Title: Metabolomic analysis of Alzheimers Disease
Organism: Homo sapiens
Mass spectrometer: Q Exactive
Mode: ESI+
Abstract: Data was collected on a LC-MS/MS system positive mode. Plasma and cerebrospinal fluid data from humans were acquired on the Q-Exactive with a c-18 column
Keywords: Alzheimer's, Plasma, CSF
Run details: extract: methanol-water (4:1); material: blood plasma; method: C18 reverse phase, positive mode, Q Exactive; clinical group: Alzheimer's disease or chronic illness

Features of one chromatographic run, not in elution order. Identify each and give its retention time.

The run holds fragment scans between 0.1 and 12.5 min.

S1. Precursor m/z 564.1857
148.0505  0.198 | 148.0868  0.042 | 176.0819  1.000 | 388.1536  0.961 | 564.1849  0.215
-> Likely formula C25H30ClN5O8 ([M+H]+, ion C25H31ClN5O8+). Likely class: Diazinanes. Confidence 0.95. It comes off at 2.0 min.
Structure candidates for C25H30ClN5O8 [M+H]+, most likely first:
O=C(O)C1OC(Oc2ccc(N3CCN(CCCn4nc5ccccn5c4=O)CC3)cc2Cl)C(O)C(O)C1O (in silico) 21%
something else 79%

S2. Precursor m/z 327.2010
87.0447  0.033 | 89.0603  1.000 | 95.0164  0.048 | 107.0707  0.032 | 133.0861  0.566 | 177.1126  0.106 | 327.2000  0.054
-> heptaethylene glycol, OCCOCCOCCOCCOCCOCCOCCO or a close isomer (C14H30O8, [M+H]+). Likely class: Organooxygen compounds. Confidence 0.93. It comes off at 7.4 min.
Structure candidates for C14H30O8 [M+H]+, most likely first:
heptaethylene glycol, OCCOCCOCCOCCOCCOCCOCCO 48%
something else 52%

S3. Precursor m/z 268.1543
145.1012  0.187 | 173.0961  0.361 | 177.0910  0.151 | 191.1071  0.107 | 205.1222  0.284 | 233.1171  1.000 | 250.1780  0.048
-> Likely formula C14H18O4 ([M+NH4]+, ion C14H22NO4+). Confidence 0.99. It comes off at 4.6 min.
Structure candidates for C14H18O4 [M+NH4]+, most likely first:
COC(=O)C(C)c1ccc(CC(C)C(=O)O)cc1 (in silico) 17%
something else 83%

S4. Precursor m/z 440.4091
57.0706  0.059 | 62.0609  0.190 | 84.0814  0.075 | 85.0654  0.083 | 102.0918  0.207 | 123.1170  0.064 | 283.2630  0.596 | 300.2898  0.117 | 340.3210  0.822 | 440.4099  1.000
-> Likely formula C27H53NO3 ([M+H]+, ion C27H54NO3+). Likely class: Fatty Acyls. Confidence 0.98. It comes off at 7.1 min.
Structure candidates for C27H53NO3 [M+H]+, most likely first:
CCCCCCCCCCCCCCCC(=O)OCCN1C(C)(C)CC(O)CC1(C)C (in silico) 20%
something else 80%

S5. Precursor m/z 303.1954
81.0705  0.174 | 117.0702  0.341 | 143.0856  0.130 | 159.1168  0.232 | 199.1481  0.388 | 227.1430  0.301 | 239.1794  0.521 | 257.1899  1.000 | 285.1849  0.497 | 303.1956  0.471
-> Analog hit: Damsin | C=C1C(=O)OC2C1CCC(C)C1CCC(=O)C12C | [M+H]+ | delta +54.0470 | +C4H6. So [M+H]+ of C19H26O3. The formula is firmer than the structure. It comes off at 3.6 min.

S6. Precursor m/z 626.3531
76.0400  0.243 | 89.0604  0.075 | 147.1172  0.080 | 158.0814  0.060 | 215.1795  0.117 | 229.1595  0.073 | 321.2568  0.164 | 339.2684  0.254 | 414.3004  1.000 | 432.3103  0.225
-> Likely formula C32H51NO11 ([M+H]+, ion C32H52NO11+). Likely class: Steroids and steroid derivatives. Confidence 0.94. It comes off at 4.6 min.
Structure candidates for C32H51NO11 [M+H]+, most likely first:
Glycochenodeoxycholic acid 3-glucuronide, CC(CCC(=O)NCC(=O)O)C1CCC2C3C(O)CC4CC(OC5OC(C(=O)O)C(O)C(O)C5O)CCC4(C)C3CCC12C 17%
CC(CCC(=O)NCC(=O)O)C1CCC2C3CCC4CC(OC5OC(C(=O)O)C(O)C(O)C5O)CCC4(C)C3CC(O)C12C (in silico) 12%
something else 71%

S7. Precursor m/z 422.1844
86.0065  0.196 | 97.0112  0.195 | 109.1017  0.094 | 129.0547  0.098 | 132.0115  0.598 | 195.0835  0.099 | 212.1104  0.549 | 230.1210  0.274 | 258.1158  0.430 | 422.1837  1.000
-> C18H32NO8S+ fits the precursor and fragments; [M+H]+ of C18H31NO8S. Structure not assigned. It comes off at 2.7 min.

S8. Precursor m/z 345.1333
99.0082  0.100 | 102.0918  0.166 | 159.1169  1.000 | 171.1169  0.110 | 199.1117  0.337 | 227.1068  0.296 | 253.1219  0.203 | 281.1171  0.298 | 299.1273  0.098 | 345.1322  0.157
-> The ion is C19H21O6+. Confidence 0.99. It comes off at 3.2 min.

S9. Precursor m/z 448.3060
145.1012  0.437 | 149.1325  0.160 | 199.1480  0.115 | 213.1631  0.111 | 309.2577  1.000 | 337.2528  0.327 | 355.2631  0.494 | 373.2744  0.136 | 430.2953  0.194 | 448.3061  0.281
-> The ion is C26H42NO5+. Likely class: Steroids and steroid derivatives. Confidence 1.00. It comes off at 4.8 min.

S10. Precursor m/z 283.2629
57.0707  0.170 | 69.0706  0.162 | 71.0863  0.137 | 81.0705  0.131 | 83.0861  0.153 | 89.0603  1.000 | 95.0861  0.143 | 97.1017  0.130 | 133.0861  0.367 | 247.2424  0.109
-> The ion is C18H35O2+. Confidence 1.00. It comes off at 7.3 min.

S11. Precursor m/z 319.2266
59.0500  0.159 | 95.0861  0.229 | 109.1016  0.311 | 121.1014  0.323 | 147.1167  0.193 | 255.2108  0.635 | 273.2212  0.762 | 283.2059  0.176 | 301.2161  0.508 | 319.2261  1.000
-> Likely formula C20H30O3 ([M+H]+, ion C20H31O3+). Likely class: Prenol lipids. Confidence 0.94. It comes off at 4.8 min.
Structure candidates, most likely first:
Isosteviol, CC12CCC3C(CCC4C(C)(C(=O)O)CCCC34C)(CC1=O)C2 as [M+H]+ 23%
Steviol, C=C1CC23CCC4C(C)(C(=O)O)CCCC4(C)C2CCC1(O)C3 as [M+H]+ 12%
C=C1CCC2C(C)(C(=O)O)CCCC2(C)C1CCC(=CCO)CO as [M+H-H2O]+ 8%
something else 57%

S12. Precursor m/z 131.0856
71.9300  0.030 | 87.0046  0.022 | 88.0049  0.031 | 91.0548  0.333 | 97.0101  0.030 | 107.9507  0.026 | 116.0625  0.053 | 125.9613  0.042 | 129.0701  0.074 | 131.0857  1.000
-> The ion is C10H11+. Confidence 1.00. It comes off at 3.7 min.

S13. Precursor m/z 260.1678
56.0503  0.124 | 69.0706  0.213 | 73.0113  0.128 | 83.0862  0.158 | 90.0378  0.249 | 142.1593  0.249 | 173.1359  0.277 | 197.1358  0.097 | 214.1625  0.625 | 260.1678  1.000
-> The ion is C13H26NO2S+. Likely class: Carboxylic acids and derivatives. Confidence 0.99. It comes off at 4.4 min.

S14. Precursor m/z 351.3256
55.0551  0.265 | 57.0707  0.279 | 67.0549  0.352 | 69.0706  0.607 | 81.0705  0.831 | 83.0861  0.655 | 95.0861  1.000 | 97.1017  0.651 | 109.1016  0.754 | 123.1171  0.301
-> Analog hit: FA 18:1 | [M+H]+ | delta +68.0626 | +C5H8. That gives C23H42O2 ([M+H]+). The link is tentative. It comes off at 8.6 min.

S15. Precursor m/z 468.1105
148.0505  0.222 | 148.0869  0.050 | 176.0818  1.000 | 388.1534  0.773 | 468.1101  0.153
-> Likely formula C19H22ClN5O5S ([M+H]+, ion C19H23ClN5O5S+). Likely class: Diazinanes. Confidence 0.97. It comes off at 2.6 min.
Structure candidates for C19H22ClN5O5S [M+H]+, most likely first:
O=c1n(CCCN2CCN(c3ccc(OS(=O)(=O)O)c(Cl)c3)CC2)nc2ccccn12 (in silico) 14%
O=c1n(CCCN2CCN(c3ccc(Cl)c(OS(=O)(=O)O)c3)CC2)nc2ccccn12 (in silico) 8%
something else 78%

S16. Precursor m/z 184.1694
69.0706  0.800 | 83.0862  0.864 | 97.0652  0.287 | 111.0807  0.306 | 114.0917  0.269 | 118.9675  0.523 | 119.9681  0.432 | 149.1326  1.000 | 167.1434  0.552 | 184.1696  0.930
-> The ion is C11H22NO+. Confidence 0.99. It comes off at 9.1 min.

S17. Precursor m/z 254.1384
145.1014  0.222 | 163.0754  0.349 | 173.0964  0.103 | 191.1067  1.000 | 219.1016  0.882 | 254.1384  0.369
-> The ion is C13H20NO4+. Likely class: Phenylpropanoic acids. Confidence 1.00. It comes off at 3.9 min.

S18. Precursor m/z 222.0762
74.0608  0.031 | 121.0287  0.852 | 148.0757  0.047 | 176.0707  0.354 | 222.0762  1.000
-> Likely formula C11H11NO4 ([M+H]+, ion C11H12NO4+). Likely class: Carboxylic acids and derivatives. Confidence 0.99. It comes off at 3.0 min.
Structure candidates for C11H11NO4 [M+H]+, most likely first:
Vulnibactin 2, CC1OC(c2ccccc2O)=NC1C(=O)O 39%
CC1(C(=O)O)COC(c2ccccc2O)=N1 23%
something else 38%

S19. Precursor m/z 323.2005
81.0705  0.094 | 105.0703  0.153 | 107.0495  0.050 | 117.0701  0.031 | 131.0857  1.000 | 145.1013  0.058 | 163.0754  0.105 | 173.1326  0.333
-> The ion is C22H27O2+. Confidence 0.99. It comes off at 5.9 min.

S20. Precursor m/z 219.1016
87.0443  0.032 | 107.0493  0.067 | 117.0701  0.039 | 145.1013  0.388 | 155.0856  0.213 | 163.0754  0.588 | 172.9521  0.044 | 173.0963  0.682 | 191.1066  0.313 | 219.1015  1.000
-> The ion is C13H15O3+. Likely class: Phenylpropanoic acids. Confidence 1.00. It comes off at 3.2 min.
Structure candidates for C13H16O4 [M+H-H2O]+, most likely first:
Ibuprofen carboxy acid, CC(Cc1ccc(C(C)C(=O)O)cc1)C(=O)O 30%
something else 70%

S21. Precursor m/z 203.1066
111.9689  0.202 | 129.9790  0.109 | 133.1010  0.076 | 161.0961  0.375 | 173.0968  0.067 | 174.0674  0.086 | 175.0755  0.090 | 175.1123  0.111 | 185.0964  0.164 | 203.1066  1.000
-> The ion is C13H15O2+. Confidence 0.97. It comes off at 6.6 min.

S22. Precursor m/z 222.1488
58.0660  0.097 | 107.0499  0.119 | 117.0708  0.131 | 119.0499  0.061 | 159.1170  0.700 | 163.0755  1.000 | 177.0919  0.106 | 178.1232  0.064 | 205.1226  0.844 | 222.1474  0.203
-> The ion is C13H20NO2+. Likely class: Phenylpropanoic acids. Confidence 1.00. It comes off at 3.7 min.

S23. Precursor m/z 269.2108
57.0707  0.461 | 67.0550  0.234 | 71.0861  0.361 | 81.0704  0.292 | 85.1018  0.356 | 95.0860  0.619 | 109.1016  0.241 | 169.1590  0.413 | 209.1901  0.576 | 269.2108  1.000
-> The ion is C16H29O3+. Confidence 1.00. It comes off at 6.0 min.

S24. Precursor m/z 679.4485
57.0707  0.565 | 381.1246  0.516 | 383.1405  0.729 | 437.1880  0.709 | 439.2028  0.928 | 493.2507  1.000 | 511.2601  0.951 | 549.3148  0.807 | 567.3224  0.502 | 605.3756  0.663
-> Formula C34H56F2N8O4 ([M+H]+), rings plus double bonds: 10. No structure assigned. It comes off at 9.7 min.

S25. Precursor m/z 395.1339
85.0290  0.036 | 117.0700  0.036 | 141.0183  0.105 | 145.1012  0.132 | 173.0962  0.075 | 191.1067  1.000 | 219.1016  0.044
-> The ion is C19H23O9+. Confidence 0.92. It comes off at 3.3 min.

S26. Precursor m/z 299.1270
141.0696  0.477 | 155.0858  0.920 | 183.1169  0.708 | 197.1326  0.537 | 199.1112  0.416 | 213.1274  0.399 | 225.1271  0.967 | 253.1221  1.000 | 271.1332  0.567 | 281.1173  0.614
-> The ion is C18H19O4+. Confidence 0.99. It comes off at 3.2 min.
Structure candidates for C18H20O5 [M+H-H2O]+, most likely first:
Lentinellic acid, CC1(C)CC2C3OC(=O)C(C(=O)O)=CC3=C3C(=O)CC3(C)C2C1 21%
something else 79%

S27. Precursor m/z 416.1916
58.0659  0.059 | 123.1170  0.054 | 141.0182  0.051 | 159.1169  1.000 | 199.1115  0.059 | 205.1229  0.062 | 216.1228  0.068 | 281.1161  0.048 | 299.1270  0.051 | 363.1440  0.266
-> Likely formula C19H26O9 ([M+NH4]+, ion C19H30NO9+). Confidence 0.96. It comes off at 3.2 min.

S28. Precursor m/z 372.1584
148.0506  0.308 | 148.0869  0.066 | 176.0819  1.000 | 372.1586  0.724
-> [M+H]+ of C19H22ClN5O: Trazodone, O=c1n(CCCN2CCN(c3cccc(Cl)c3)CC2)nc2ccccn12. Likely class: Diazinanes. Confidence 1.00. It comes off at 3.5 min.
Structure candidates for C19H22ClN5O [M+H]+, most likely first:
Trazodone, O=c1n(CCCN2CCN(c3cccc(Cl)c3)CC2)nc2ccccn12 100%
something else 0%

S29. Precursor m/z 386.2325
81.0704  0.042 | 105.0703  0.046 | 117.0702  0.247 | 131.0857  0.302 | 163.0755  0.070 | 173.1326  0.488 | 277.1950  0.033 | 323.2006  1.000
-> The ion is C23H32NO4+. Likely class: Prenol lipids. Confidence 0.98. It comes off at 5.9 min.

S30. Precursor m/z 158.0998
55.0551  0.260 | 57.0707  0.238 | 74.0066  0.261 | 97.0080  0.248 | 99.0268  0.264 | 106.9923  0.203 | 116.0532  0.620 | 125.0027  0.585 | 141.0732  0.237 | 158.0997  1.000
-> The ion is C8H16NS+. Possibly formed in the source. Confidence 0.91. It comes off at 2.9 min.
